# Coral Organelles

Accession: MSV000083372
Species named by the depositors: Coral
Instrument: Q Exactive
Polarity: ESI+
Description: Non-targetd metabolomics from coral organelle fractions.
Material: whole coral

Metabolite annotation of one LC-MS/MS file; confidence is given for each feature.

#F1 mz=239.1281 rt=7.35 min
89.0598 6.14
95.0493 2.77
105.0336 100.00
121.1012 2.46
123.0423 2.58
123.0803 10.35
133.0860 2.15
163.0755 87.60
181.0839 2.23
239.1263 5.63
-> Ion C13H19O4+, likely [M+H]+ of C13H18O4; structure open. Class: Benzene and substituted derivatives. Confidence 0.97.
Peak formulas, by exact mass: 239.1263 C13H19O4+ precursor | 163.0755 C10H11O2+ (C3H8O2 lost) | 105.0336 C7H5O+ | 89.0598 C4H9O2+

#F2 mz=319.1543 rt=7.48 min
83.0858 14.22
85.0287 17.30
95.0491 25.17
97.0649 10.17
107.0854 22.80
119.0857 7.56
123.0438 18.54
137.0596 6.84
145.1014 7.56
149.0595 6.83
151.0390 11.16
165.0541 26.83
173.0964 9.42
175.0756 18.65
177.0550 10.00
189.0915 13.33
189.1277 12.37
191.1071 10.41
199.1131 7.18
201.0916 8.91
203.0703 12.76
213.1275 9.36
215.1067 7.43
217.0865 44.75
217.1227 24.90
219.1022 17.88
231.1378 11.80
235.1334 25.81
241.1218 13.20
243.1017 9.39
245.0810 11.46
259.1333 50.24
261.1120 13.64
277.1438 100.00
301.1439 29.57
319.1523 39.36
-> Ion C18H23O5+, likely [M+H]+ of C18H22O5; structure open. Confidence 0.89.
Peak formulas, by exact mass: 319.1523 C18H23O5+ precursor | 301.1439 C18H21O4+ (H2O lost) | 277.1438 C16H21O4+ (C2H2O lost) | 261.1120 C15H17O4+ (C3H6O lost) | 259.1333 C16H19O3+ (C2H4O2 lost) | 245.0810 C14H13O4+ (C4H10O lost) | 243.1017 C15H15O3+ (C3H8O2 lost) | 241.1218 C16H17O2+ (C2H6O3 lost) | 235.1334 C14H19O3+ (C4H4O2 lost) | 231.1378 C15H19O2+ (C3H4O3 lost) | 219.1022 C13H15O3+ | 217.1227 C14H17O2+ | 217.0865 C13H13O3+ | 215.1067 C14H15O2+ | 213.1275 C15H17O+ | 203.0703 C12H11O3+ | 201.0916 C13H13O2+ | 191.1071 C12H15O2+ | 189.1277 C13H17O+ | 189.0915 C12H13O2+ | 177.0550 C10H9O3+ | 175.0756 C11H11O2+ | 173.0964 C12H13O+ | 165.0541 C9H9O3+ | 151.0390 C8H7O3+ | 149.0595 C9H9O2+ | 145.1014 C11H13+ | 137.0596 C8H9O2+ | 119.0857 C9H11+ | 107.0854 C8H11+ | 97.0649 C6H9O+ | 95.0491 C6H7O+ | 85.0287 C4H5O2+ | 83.0858 C6H11+

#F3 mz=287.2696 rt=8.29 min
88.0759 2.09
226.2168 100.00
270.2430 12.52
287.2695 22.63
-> Ion C16H35N2O2+, likely [M+H]+ of C16H34N2O2; structure open. Confidence 0.99.
Ranked candidates for C16H34N2O2 [M+H]+: N-[2-(2-hydroxyethylamino)ethyl]dodecanamide, CCCCCCCCCCCC(=O)NCCNCCO: 0.23 | other: 0.77
Peak formulas, by exact mass: 287.2695 C16H35N2O2+ precursor | 270.2430 C16H32NO2+ (NH3 lost) | 226.2168 C14H28NO+ (C2H7NO lost)

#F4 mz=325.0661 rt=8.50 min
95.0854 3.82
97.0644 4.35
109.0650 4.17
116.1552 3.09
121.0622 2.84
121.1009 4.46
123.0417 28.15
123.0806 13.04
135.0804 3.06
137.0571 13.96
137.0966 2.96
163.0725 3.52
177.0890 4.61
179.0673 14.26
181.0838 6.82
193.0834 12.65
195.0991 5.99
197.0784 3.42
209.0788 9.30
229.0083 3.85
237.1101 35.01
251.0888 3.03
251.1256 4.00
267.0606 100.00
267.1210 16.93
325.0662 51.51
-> No annotation.

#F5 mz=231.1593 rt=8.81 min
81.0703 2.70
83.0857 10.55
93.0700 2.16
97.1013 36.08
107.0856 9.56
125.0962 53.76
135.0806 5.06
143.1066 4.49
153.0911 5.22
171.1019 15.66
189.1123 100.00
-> Ion C12H23O4+, likely [M+H]+ of C12H22O4; structure open. Class: Fatty Acyls. Confidence 1.00.
Ranked candidates for C12H22O4 [M+H]+: 9-oxo-9-propan-2-yloxynonanoic acid, CC(C)OC(=O)CCCCCCCC(=O)O (in silico): 0.06 | 9-oxo-9-propoxynonanoic acid, CCCOC(=O)CCCCCCCC(=O)O (in silico): 0.05 | other: 0.89
Peak formulas, by exact mass: 189.1123 C9H17O4+ (C3H6 lost) | 171.1019 C9H15O3+ (C3H8O lost) | 153.0911 C9H13O2+ (C3H10O2 lost) | 143.1066 C8H15O2+ (C4H8O2 lost) | 135.0806 C9H11O+ (C3H12O3 lost) | 125.0962 C8H13O+ | 107.0856 C8H11+ | 97.1013 C7H13+ | 83.0857 C6H11+

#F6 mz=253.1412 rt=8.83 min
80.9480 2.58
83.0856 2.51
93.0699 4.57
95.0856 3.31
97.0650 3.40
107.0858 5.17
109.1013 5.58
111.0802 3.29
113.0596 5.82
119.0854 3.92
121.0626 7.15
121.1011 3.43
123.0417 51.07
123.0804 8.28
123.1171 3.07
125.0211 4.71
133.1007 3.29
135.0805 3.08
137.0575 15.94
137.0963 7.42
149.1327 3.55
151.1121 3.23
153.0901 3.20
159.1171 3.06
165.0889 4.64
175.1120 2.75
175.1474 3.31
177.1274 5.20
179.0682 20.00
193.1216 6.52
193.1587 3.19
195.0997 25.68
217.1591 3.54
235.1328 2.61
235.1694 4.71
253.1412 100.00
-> Ion C12H22NaO4+, likely [M+Na]+ of C12H22O4; structure open. Confidence 0.90.
Peak formulas, by exact mass: 253.1412 C12H22NaO4+ precursor | 195.0997 C9H16NaO3+ (C3H6O lost) | 193.1216 C12H17O2+ (H5NaO2 lost) | 179.0682 C8H12NaO3+ (C4H10O lost) | 177.1274 C12H17O+ (H5NaO3 lost) | 175.1120 C12H15O+ (H7NaO3 lost) | 165.0889 C8H14NaO2+ (C4H8O2 lost) | 159.1171 C12H15+ (H7NaO4 lost) | 151.1121 C10H15O+ | 149.1327 C11H17+ | 137.0963 C9H13O+ | 137.0575 C6H10NaO2+ | 135.0805 C9H11O+ | 133.1007 C10H13+ | 125.0211 C4H6NaO3+ | 123.1171 C9H15+ | 121.1011 C9H13+ | 121.0626 C6H10NaO+ | 119.0854 C9H11+ | 113.0596 C6H9O2+ | 111.0802 C7H11O+ | 109.1013 C8H13+ | 107.0858 C8H11+ | 97.0650 C6H9O+ | 95.0856 C7H11+ | 93.0699 C7H9+ | 83.0856 C6H11+

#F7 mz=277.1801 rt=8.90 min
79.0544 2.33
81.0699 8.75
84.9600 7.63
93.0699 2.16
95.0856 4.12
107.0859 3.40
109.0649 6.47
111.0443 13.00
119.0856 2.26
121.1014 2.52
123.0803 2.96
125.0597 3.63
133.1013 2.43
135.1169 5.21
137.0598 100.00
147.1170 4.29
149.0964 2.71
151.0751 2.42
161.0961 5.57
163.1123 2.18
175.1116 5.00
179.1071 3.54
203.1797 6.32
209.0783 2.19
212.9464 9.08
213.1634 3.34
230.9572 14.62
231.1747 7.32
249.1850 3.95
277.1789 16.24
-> Composition C17H25O3+; not identified further. Confidence 1.00.
Peak formulas, by exact mass: 277.1789 C17H25O3+ precursor | 231.1747 C16H23O+ (CH2O2 lost) | 203.1797 C15H23+ (C2H2O3 lost) | 175.1116 C12H15O+ | 161.0961 C11H13O+ | 147.1170 C11H15+ | 137.0598 C8H9O2+ | 135.1169 C10H15+ | 111.0443 C6H7O2+ | 109.0649 C7H9O+ | 95.0856 C7H11+ | 81.0699 C6H9+

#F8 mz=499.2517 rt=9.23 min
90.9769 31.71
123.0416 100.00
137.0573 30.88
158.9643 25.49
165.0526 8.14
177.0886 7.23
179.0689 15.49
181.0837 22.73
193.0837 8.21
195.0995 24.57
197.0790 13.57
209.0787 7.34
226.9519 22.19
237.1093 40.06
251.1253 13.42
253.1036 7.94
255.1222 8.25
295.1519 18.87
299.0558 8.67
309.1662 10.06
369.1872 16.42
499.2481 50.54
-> No confident match or formula.

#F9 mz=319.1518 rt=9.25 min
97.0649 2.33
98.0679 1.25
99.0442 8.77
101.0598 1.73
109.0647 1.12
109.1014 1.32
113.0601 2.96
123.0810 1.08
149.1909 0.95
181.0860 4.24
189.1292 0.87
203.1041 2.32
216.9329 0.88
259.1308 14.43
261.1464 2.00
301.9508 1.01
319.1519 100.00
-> Ion C16H24NaO5+, likely [M+Na]+ of C16H24O5; structure open. Confidence 0.94.
Peak formulas, by exact mass: 319.1519 C16H24NaO5+ precursor | 261.1464 C14H22NaO3+ (C2H2O2 lost) | 259.1308 C14H20NaO3+ (C2H4O2 lost) | 203.1041 C11H16NaO2+ | 181.0860 C10H13O3+ | 113.0601 C6H9O2+ | 109.1014 C8H13+ | 109.0647 C7H9O+ | 101.0598 C5H9O2+ | 99.0442 C5H7O2+ | 97.0649 C6H9O+

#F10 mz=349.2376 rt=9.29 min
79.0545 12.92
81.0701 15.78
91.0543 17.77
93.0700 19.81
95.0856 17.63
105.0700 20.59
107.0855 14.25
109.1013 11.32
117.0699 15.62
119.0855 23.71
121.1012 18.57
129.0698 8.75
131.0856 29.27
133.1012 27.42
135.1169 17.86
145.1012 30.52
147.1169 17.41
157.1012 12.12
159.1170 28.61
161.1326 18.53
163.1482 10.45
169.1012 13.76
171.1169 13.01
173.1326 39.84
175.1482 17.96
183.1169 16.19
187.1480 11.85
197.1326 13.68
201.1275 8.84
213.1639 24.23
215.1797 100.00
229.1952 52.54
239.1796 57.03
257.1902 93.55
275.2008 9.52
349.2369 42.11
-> Composition C21H33O4+; not identified further. Confidence 1.00.
Peak formulas, by exact mass: 349.2369 C21H33O4+ precursor | 275.2008 C18H27O2+ (C3H6O2 lost) | 257.1902 C18H25O+ (C3H8O3 lost) | 239.1796 C18H23+ | 229.1952 C17H25+ | 215.1797 C16H23+ | 213.1639 C16H21+ | 201.1275 C14H17O+ | 187.1480 C14H19+ | 183.1169 C14H15+ | 175.1482 C13H19+ | 173.1326 C13H17+ | 171.1169 C13H15+ | 169.1012 C13H13+ | 163.1482 C12H19+ | 161.1326 C12H17+ | 159.1170 C12H15+ | 157.1012 C12H13+ | 147.1169 C11H15+ | 145.1012 C11H13+ | 135.1169 C10H15+ | 133.1012 C10H13+ | 131.0856 C10H11+ | 129.0698 C10H9+ | 121.1012 C9H13+ | 119.0855 C9H11+ | 117.0699 C9H9+ | 109.1013 C8H13+ | 107.0855 C8H11+ | 105.0700 C8H9+ | 95.0856 C7H11+ | 93.0700 C7H9+ | 91.0543 C7H7+ | 81.0701 C6H9+ | 79.0545 C6H7+

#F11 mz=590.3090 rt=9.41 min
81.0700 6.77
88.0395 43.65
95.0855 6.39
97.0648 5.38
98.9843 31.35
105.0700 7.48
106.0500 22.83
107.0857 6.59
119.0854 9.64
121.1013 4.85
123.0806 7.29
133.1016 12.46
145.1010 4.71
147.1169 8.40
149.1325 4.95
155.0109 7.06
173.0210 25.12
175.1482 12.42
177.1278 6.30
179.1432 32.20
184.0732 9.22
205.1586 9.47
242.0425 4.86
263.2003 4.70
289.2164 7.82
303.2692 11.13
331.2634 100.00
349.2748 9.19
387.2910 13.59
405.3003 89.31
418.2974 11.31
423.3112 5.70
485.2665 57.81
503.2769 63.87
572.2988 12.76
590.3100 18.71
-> Ion C28H49NO10P+, likely [M+H]+ of C28H48NO10P; structure open. Class: Glycerophospholipids. Confidence 0.97.
Ranked candidates for C28H48NO10P [M+H]+: CCCCCc1oc(C=CCCCCCCCCC(=O)OCC(O)COP(=O)(O)OCC(N)C(=O)O)c(C)c1C (in silico): 0.18 | other: 0.82
Peak formulas, by exact mass: 590.3100 C28H49NO10P+ precursor | 572.2988 C28H47NO9P+ (H2O lost) | 503.2769 C25H44O8P+ (C3H5NO2 lost) | 485.2665 C25H42O7P+ | 423.3112 C25H43O5+ | 405.3003 C25H41O4+ | 387.2910 C25H39O3+ | 349.2748 C22H37O3+ | 331.2634 C22H35O2+ | 303.2692 C21H35O+ | 289.2164 C19H29O2+ | 263.2003 C17H27O2+ | 242.0425 C6H13NO7P+ | 205.1586 C14H21O+ | 184.0732 C5H15NO4P+ | 179.1432 C12H19O+ | 177.1278 C12H17O+ | 175.1482 C13H19+ | 173.0210 C3H10O6P+ | 155.0109 C3H8O5P+ | 149.1325 C11H17+ | 147.1169 C11H15+ | 145.1010 C11H13+ | 133.1016 C10H13+ | 121.1013 C9H13+ | 119.0854 C9H11+ | 107.0857 C8H11+ | 106.0500 C3H8NO3+ | 105.0700 C8H9+ | 98.9843 H4O4P+ | 97.0648 C6H9O+ | 95.0855 C7H11+ | 88.0395 C3H6NO2+ | 81.0700 C6H9+

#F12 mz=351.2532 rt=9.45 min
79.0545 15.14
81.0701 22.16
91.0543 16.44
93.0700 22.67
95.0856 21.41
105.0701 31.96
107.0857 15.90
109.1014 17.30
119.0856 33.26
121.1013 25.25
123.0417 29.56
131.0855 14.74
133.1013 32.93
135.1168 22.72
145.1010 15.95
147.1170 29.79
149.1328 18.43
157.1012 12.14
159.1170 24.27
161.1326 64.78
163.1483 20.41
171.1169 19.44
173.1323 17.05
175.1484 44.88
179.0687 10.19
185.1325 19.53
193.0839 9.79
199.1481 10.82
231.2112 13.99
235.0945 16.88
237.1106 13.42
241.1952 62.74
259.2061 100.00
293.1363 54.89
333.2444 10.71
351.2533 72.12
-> Composition C21H35O4+; not identified further. Confidence 0.93.
Peak formulas, by exact mass: 351.2533 C21H35O4+ precursor | 259.2061 C18H27O+ (C3H8O3 lost) | 241.1952 C18H25+ | 231.2112 C17H27+ | 185.1325 C14H17+ | 175.1484 C13H19+ | 173.1323 C13H17+ | 171.1169 C13H15+ | 163.1483 C12H19+ | 161.1326 C12H17+ | 159.1170 C12H15+ | 157.1012 C12H13+ | 149.1328 C11H17+ | 147.1170 C11H15+ | 145.1010 C11H13+ | 135.1168 C10H15+ | 133.1013 C10H13+ | 131.0855 C10H11+ | 121.1013 C9H13+ | 119.0856 C9H11+ | 109.1014 C8H13+ | 107.0857 C8H11+ | 105.0701 C8H9+ | 95.0856 C7H11+ | 93.0700 C7H9+ | 91.0543 C7H7+ | 81.0701 C6H9+ | 79.0545 C6H7+
